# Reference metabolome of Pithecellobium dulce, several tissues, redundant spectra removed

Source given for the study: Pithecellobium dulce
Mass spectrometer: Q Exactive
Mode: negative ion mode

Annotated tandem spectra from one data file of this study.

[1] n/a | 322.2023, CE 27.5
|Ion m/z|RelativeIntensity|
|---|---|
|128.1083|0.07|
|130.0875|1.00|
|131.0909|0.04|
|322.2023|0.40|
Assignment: Likely formula C18H29NO4 ([M-H]-, ion C18H28NO4-). Class: Carboxylic acids and derivatives.
Fragment ions: 322.2023 precursor | 130.0875 C6H12NO2- loss of C12H16O2 | 128.1083 C7H14NO- loss of C11H14O3
Ranked candidates for C18H29NO4 [M-H]-: 0.30 JA-L-Ile, CCC=CCC1C(=O)CCC1CC(=O)NC(C(=O)O)C(C)CC | 0.13 CCC=CCC1C(=O)CCC1CC(=O)NC(CC(C)C)C(=O)O | 0.57 something else

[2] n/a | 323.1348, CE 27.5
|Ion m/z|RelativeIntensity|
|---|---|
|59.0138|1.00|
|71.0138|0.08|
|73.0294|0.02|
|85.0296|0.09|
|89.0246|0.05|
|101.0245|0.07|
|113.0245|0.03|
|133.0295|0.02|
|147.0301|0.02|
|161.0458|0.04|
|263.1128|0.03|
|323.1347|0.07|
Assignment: The ion is C13H23O9-.
Fragment ions: 323.1347 precursor | 161.0458 C6H9O5- loss of C7H14O4 | 101.0245 C4H5O3- | 89.0246 C3H5O3- | 85.0296 C4H5O2- | 71.0138 C3H3O2- | 59.0138 C2H3O2-

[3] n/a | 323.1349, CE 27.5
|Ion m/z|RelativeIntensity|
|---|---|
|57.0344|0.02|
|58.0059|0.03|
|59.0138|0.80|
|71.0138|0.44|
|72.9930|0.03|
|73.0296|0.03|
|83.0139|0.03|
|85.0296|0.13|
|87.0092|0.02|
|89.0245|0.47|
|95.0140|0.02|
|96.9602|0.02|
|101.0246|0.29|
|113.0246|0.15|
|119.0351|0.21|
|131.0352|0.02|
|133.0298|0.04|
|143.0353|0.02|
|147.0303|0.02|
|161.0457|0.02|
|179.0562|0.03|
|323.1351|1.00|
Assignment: Likely formula C13H24O9 ([M-H]-, ion C13H23O9-).
Fragment ions: 323.1351 precursor | 133.0298 C8H5O2- loss of C5H18O7 | 119.0351 C4H7O4- | 113.0246 C5H5O3- | 101.0246 C4H5O3- | 89.0245 C3H5O3- | 85.0296 C4H5O2- | 71.0138 C3H3O2- | 59.0138 C2H3O2-

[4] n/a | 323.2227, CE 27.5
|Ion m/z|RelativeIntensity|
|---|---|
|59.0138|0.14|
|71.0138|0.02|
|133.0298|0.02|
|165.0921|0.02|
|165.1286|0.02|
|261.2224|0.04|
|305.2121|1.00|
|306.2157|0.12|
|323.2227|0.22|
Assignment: Likely formula C19H32O4 ([M-H]-, ion C19H31O4-).
Fragment ions: 323.2227 precursor | 305.2121 C19H29O3- loss of H2O | 261.2224 C18H29O- loss of CH2O3 | 59.0138 C2H3O2-

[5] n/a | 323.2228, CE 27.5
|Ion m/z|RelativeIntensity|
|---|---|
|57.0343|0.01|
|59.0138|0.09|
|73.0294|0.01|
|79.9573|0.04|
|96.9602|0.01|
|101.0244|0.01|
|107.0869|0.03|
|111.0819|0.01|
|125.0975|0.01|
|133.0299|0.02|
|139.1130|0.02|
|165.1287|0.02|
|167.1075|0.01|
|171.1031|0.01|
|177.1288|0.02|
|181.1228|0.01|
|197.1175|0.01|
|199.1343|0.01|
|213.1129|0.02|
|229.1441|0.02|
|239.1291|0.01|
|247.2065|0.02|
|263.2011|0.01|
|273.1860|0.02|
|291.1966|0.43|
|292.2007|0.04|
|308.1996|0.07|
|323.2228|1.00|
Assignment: Likely formula C19H32O4 ([M-H]-, ion C19H31O4-).
Fragment ions: 323.2228 precursor | 308.1996 C18H28O4-• | 291.1966 C18H27O3- loss of CH4O | 273.1860 C18H25O2- loss of CH6O2 | 247.2065 C17H27O- loss of C2H4O3 | 229.1441 C12H21O4- loss of C7H10 | 165.1287 C11H17O- loss of C8H14O3 | 139.1130 C9H15O- loss of C10H16O3 | 107.0869 C8H11- | 59.0138 C2H3O2-
Ranked candidates for C19H32O4 [M-H]-: 0.21 9-methoxy-10-oxooctadeca-12,15-dienoic acid, CCC=CCC=CCC(=O)C(CCCCCCCC(=O)O)OC | 0.79 something else

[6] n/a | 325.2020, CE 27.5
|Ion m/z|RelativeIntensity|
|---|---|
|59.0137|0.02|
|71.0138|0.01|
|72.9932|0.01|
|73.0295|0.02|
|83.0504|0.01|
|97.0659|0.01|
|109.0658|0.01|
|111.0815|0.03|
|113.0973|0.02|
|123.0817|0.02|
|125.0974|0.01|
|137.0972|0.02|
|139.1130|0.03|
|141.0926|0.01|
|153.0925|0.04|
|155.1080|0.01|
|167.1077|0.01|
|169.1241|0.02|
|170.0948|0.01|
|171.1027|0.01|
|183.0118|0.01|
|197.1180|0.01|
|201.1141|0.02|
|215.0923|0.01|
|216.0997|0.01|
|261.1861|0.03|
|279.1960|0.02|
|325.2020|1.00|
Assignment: The ion is C18H29O5-.
Fragment ions: 325.2020 precursor | 279.1960 C17H27O3- loss of CH2O2 | 261.1861 C17H25O2- loss of CH2O2 + H2O | 215.0923 C10H15O5- loss of C8H14 | 201.1141 C10H17O4- loss of C8H12O | 197.1180 C11H17O3- loss of C7H12O2 | 171.1027 C9H15O3- loss of C9H14O2 | 169.1241 C10H17O2- loss of C8H12O3 | 167.1077 C10H15O2- loss of C8H14O3 | 155.1080 C9H15O2- loss of C9H14O3 | 153.0925 C9H13O2- loss of C9H16O3 | 141.0926 C8H13O2- loss of C10H16O3 | 139.1130 C9H15O- loss of C9H14O4 | 137.0972 C9H13O- loss of C9H16O4 | 125.0974 C8H13O- | 123.0817 C8H11O- | 113.0973 C7H13O- | 111.0815 C7H11O- | 109.0658 C7H9O- | 97.0659 C6H9O- | 83.0504 C5H7O- | 73.0295 C3H5O2- | 72.9932 C2HO3- | 71.0138 C3H3O2- | 59.0137 C2H3O2-

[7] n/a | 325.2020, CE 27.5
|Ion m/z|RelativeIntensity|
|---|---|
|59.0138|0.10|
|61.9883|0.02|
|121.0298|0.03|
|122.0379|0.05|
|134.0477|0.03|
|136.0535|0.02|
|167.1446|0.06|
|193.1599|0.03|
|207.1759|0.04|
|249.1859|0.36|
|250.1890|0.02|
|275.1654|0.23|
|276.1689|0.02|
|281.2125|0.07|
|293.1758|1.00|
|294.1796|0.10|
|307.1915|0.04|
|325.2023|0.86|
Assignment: The ion is C18H29O5-.
Fragment ions: 325.2023 precursor | 307.1915 C18H27O4- loss of H2O | 293.1758 C17H25O4- loss of CH4O | 281.2125 C17H29O3- loss of CO2 | 275.1654 C17H23O3- loss of CH6O2 | 249.1859 C16H25O2- loss of C2H4O3 | 207.1759 C14H23O- loss of C4H6O4 | 167.1446 C11H19O- loss of C7H10O4 | 59.0138 C2H3O2-

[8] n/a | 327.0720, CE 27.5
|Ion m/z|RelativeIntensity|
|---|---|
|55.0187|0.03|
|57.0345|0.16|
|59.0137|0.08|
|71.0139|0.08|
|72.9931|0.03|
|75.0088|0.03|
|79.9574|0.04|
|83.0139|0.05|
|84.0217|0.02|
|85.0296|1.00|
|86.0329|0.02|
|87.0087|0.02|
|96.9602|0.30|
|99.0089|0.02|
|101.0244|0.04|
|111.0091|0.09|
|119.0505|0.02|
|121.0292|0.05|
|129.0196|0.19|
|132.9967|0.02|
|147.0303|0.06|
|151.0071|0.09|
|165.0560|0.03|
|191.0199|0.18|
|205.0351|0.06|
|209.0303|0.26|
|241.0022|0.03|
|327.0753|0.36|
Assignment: Likely formula C14H16O9 ([M-H]-, ion C14H15O9-). Class: Organooxygen compounds.
Fragment ions: 327.0753 precursor | 209.0303 C6H9O8- loss of C8H6O | 205.0351 C7H9O7- loss of C7H6O2 | 191.0199 C6H7O7- loss of C8H8O2 | 147.0303 C5H7O5- loss of C9H8O4 | 129.0196 C5H5O4- loss of C9H10O5 | 121.0292 C7H5O2- | 111.0091 C5H3O3- | 85.0296 C4H5O2- | 83.0139 C4H3O2- | 71.0139 C3H3O2- | 59.0137 C2H3O2- | 57.0345 C3H5O-
Ranked candidates for C14H16O9 [M-H]-: 0.19 O=C(Cc1ccccc1)OC(C(=O)O)C(O)C(O)C(O)C(=O)O (in silico) | 0.81 something else

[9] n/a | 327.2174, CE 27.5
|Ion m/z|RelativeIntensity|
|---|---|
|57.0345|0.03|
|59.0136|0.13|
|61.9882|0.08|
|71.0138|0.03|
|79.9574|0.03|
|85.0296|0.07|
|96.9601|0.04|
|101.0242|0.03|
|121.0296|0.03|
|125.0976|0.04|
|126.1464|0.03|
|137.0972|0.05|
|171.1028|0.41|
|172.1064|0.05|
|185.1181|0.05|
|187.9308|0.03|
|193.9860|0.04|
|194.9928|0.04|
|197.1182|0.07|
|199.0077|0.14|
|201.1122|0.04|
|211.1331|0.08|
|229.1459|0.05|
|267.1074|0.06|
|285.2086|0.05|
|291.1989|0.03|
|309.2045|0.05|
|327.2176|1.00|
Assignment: The ion is C18H31O5-.
Fragment ions: 327.2176 precursor | 197.1182 C11H17O3- loss of C7H14O2 | 185.1181 C10H17O3- loss of C8H14O2 | 171.1028 C9H15O3- loss of C9H16O2 | 137.0972 C9H13O- loss of C9H18O4 | 125.0976 C8H13O- | 121.0296 C7H5O2- | 101.0242 C4H5O3- | 85.0296 C4H5O2- | 71.0138 C3H3O2- | 59.0136 C2H3O2- | 57.0345 C3H5O-

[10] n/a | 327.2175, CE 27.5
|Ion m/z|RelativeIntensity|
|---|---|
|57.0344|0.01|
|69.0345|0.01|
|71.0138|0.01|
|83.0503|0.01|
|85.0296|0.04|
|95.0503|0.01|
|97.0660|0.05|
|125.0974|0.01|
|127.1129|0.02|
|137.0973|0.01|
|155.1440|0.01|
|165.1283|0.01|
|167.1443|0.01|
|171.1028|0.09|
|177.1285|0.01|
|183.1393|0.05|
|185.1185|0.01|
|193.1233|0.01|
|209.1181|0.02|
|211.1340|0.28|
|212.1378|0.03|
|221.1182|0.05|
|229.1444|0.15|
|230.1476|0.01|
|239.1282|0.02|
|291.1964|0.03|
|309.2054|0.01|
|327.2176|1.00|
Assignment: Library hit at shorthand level: FA 18:2;O3 | C18H32O5 | [M-H]-.
Fragment ions: 327.2176 precursor | 291.1964 C18H27O3- loss of 2 H2O | 239.1282 C13H19O4- loss of C5H12O | 229.1444 C12H21O4- loss of C6H10O | 211.1340 C12H19O3- loss of C6H12O2 | 209.1181 C12H17O3- loss of C6H14O2 | 193.1233 C12H17O2- loss of C6H14O3 | 185.1185 C10H17O3- loss of C8H14O2 | 183.1393 C11H19O2- loss of C7H12O3 | 177.1285 C12H17O- loss of C6H14O4 | 171.1028 C9H15O3- loss of C9H16O2 | 167.1443 C11H19O- loss of C7H12O4 | 165.1283 C11H17O- loss of C7H14O4 | 127.1129 C8H15O- | 97.0660 C6H9O- | 95.0503 C6H7O- | 85.0296 C4H5O2- | 71.0138 C3H3O2- | 57.0344 C3H5O-

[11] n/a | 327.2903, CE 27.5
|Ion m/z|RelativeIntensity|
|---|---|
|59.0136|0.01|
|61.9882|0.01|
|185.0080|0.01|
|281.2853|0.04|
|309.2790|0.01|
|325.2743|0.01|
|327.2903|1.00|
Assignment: The ion is C20H39O3-.
Fragment ions: 327.2903 precursor | 281.2853 C19H37O- loss of CH2O2 | 59.0136 C2H3O2-

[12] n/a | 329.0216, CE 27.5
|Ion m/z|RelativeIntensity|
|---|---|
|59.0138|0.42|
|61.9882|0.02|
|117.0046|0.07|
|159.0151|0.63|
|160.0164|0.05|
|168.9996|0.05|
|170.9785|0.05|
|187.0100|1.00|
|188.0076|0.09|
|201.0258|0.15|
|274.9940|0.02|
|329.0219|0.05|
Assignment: Not annotated.

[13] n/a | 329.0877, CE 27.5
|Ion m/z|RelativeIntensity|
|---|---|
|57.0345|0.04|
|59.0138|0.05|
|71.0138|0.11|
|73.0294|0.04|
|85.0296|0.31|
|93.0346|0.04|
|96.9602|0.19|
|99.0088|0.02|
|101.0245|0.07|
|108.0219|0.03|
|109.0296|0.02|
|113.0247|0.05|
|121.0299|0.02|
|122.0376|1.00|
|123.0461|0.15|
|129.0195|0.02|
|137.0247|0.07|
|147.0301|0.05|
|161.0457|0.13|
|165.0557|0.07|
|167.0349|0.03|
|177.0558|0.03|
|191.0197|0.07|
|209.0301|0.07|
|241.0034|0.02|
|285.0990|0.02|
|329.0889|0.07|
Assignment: Likely formula C14H18O9 ([M-H]-, ion C14H17O9-). Class: Organooxygen compounds.
Fragment ions: 329.0889 precursor | 209.0301 C6H9O8- loss of C8H8O | 191.0197 C6H7O7- loss of C8H10O2 | 165.0557 C9H9O3- loss of C5H8O6 | 161.0457 C6H9O5- loss of C8H8O4 | 147.0301 C5H7O5- loss of C9H10O4 | 137.0247 C7H5O3- loss of C7H12O6 | 123.0461 C7H7O2- | 122.0376 C7H6O2-• | 113.0247 C5H5O3- | 101.0245 C4H5O3- | 85.0296 C4H5O2- | 73.0294 C3H5O2- | 71.0138 C3H3O2- | 59.0138 C2H3O2- | 57.0345 C3H5O-

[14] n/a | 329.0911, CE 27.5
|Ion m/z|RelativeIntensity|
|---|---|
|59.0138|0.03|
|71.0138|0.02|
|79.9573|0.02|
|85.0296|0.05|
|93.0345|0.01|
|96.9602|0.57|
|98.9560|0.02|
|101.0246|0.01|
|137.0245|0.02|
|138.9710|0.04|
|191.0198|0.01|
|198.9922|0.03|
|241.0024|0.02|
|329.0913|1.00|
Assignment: Likely formula C11H22O9S ([M-H]-, ion C11H21O9S-).
Fragment ions: 329.0913 precursor | 198.9922 C4H7O7S- loss of C7H14O2 | 138.9710 C2H3O5S- loss of C9H18O4 | 137.0245 C7H5O3- loss of C4H16O6S | 96.9602 HO4S- | 85.0296 C4H5O2- | 71.0138 C3H3O2- | 59.0138 C2H3O2-

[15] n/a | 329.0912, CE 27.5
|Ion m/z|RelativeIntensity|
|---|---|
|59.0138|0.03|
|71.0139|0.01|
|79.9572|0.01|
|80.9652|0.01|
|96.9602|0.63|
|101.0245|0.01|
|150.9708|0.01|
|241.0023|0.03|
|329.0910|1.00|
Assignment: Likely formula C11H22O9S ([M-H]-, ion C11H21O9S-).
Fragment ions: 329.0910 precursor | 241.0023 C6H9O8S- loss of C5H12O | 96.9602 HO4S- | 59.0138 C2H3O2-

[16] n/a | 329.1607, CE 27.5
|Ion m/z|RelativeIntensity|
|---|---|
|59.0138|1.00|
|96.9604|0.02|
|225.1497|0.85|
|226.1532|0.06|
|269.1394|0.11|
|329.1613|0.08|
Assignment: The ion is C16H25O7-.
Fragment ions: 329.1613 precursor | 269.1394 C14H21O5- loss of C2H4O2 | 225.1497 C13H21O3- loss of C3H4O4 | 59.0138 C2H3O2-

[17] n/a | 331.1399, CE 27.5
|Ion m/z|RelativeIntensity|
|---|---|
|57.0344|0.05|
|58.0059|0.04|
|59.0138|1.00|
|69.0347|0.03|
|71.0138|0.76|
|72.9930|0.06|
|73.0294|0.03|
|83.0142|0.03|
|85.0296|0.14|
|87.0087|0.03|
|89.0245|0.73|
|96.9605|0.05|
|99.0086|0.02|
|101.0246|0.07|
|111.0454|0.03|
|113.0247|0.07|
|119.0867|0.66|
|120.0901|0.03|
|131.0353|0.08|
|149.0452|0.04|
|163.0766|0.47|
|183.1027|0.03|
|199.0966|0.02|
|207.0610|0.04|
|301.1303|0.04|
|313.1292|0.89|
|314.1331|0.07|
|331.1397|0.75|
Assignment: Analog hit: a known compound | CC1=C(COC2OC(CO)C(O)C(O)C2O)C(C(CO)C(=O)O)CC1 | [M-H]- | delta -30.0106 | -CH2O. So [M-H]- of C15H24O8. The scaffold is a hypothesis.
Fragment ions: 331.1397 precursor | 313.1292 C15H21O7- loss of H2O | 301.1303 C14H21O7- loss of CH2O | 163.0766 C10H11O2- loss of C5H12O6 | 149.0452 C5H9O5- loss of C10H14O3 | 131.0353 C5H7O4- | 119.0867 C9H11- | 113.0247 C5H5O3- | 101.0246 C4H5O3- | 89.0245 C3H5O3- | 87.0087 C3H3O3- | 85.0296 C4H5O2- | 83.0142 C4H3O2- | 73.0294 C3H5O2- | 72.9930 C2HO3- | 71.0138 C3H3O2- | 59.0138 C2H3O2- | 57.0344 C3H5O-

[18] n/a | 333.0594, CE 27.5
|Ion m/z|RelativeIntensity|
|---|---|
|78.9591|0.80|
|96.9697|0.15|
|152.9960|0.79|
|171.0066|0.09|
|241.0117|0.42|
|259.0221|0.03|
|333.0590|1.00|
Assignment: Likely formula C9H19O11P ([M-H]-, ion C9H18O11P-).
Fragment ions: 333.0590 precursor | 241.0117 C6H10O8P- loss of C3H8O3 | 171.0066 C3H8O6P- loss of C6H10O5 | 152.9960 C3H6O5P- loss of C6H12O6 | 96.9697 H2O4P- | 78.9591 O3P-
Ranked candidates for C9H19O11P [M-H]-: 0.49 Glycerylphosphoinositol, O=P(O)(OCC(O)CO)OC1C(O)C(O)C(O)C(O)C1O | 0.07 O=P(O)(OCC(O)CO)OC1OC(CO)C(O)C(O)C1O | 0.03 O=P(O)(OC(CO)CO)OC1C(O)C(O)C(O)C(O)C1O (in silico) | 0.41 something else

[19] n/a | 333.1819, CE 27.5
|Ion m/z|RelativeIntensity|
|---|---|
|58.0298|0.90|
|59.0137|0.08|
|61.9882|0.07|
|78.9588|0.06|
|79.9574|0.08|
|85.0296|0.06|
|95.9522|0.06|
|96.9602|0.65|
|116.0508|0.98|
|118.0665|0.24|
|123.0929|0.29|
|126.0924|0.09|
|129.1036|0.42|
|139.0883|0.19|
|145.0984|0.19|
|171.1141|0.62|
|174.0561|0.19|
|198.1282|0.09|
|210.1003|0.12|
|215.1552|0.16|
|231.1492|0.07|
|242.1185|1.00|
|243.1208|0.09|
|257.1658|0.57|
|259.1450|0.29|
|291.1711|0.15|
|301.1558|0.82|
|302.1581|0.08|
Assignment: The ion is C18H25N2O4-. Class: Carboxylic acids and derivatives.
Fragment ions: 301.1558 C17H21N2O3- loss of CH4O | 291.1711 C16H23N2O3- loss of C2H2O | 259.1450 C15H19N2O2- loss of C3H6O2 | 257.1658 C16H21N2O- loss of C2H4O3 | 242.1185 C15H16NO2- loss of C3H9NO2 | 215.1552 C14H19N2- loss of C4H6O4 | 210.1003 C10H14N2O3-• | 198.1282 C14H16N- loss of C4H9NO4 | 174.0561 C10H8NO2- loss of C8H17NO2 | 171.1141 C8H15N2O2- loss of C10H10O2 | 145.0984 C6H13N2O2- loss of C12H12O2 | 139.0883 C7H11N2O- loss of C11H14O3 | 129.1036 C6H13N2O- | 126.0924 C7H12NO- | 123.0929 C7H11N2- | 118.0665 C8H8N- | 116.0508 C8H6N- | 85.0296 C4H5O2- | 59.0137 C2H3O2- | 58.0298 C2H4NO-

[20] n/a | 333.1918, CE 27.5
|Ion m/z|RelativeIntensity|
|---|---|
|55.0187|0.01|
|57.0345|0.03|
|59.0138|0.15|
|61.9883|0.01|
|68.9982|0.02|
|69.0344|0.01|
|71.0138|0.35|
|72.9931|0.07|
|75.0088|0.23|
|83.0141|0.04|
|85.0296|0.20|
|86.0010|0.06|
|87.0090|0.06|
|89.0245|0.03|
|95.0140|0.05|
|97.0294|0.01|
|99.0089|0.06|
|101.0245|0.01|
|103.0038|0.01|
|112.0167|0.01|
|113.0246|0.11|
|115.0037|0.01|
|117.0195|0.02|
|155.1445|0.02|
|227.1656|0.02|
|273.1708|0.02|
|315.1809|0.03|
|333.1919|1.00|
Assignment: Likely formula C16H30O7 ([M-H]-, ion C16H29O7-).
Fragment ions: 333.1919 precursor | 315.1809 C16H27O6- loss of H2O | 273.1708 C14H25O5- loss of C2H4O2 | 227.1656 C13H23O3- loss of C3H6O4 | 155.1445 C10H19O- loss of C6H10O6 | 117.0195 C4H5O4- | 113.0246 C5H5O3- | 99.0089 C4H3O3- | 95.0140 C5H3O2- | 89.0245 C3H5O3- | 87.0090 C3H3O3- | 85.0296 C4H5O2- | 83.0141 C4H3O2- | 75.0088 C2H3O3- | 72.9931 C2HO3- | 71.0138 C3H3O2- | 68.9982 C3HO2- | 59.0138 C2H3O2- | 57.0345 C3H5O-

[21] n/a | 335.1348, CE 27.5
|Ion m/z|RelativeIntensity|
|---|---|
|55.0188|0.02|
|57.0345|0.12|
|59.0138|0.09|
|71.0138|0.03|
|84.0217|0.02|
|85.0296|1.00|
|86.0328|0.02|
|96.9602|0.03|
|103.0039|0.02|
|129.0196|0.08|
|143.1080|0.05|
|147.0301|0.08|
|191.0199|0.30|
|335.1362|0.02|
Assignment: Likely formula C14H24O9 ([M-H]-, ion C14H23O9-).
Fragment ions: 335.1362 precursor | 191.0199 C6H7O7- loss of C8H16O2 | 147.0301 C5H7O5- loss of C9H16O4 | 143.1080 C8H15O2- loss of C6H8O7 | 129.0196 C5H5O4- | 85.0296 C4H5O2- | 59.0138 C2H3O2- | 57.0345 C3H5O-

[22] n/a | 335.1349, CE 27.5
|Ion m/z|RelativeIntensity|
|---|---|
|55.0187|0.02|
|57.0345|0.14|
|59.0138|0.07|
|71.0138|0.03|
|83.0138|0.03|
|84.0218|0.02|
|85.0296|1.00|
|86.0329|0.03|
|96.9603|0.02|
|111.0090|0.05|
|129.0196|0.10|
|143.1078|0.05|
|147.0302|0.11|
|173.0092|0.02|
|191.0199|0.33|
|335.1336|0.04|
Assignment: Likely formula C14H24O9 ([M-H]-, ion C14H23O9-).
Fragment ions: 335.1336 precursor | 191.0199 C6H7O7- loss of C8H16O2 | 147.0302 C5H7O5- loss of C9H16O4 | 143.1078 C8H15O2- loss of C6H8O7 | 129.0196 C5H5O4- | 111.0090 C5H3O3- | 85.0296 C4H5O2- | 59.0138 C2H3O2- | 57.0345 C3H5O-
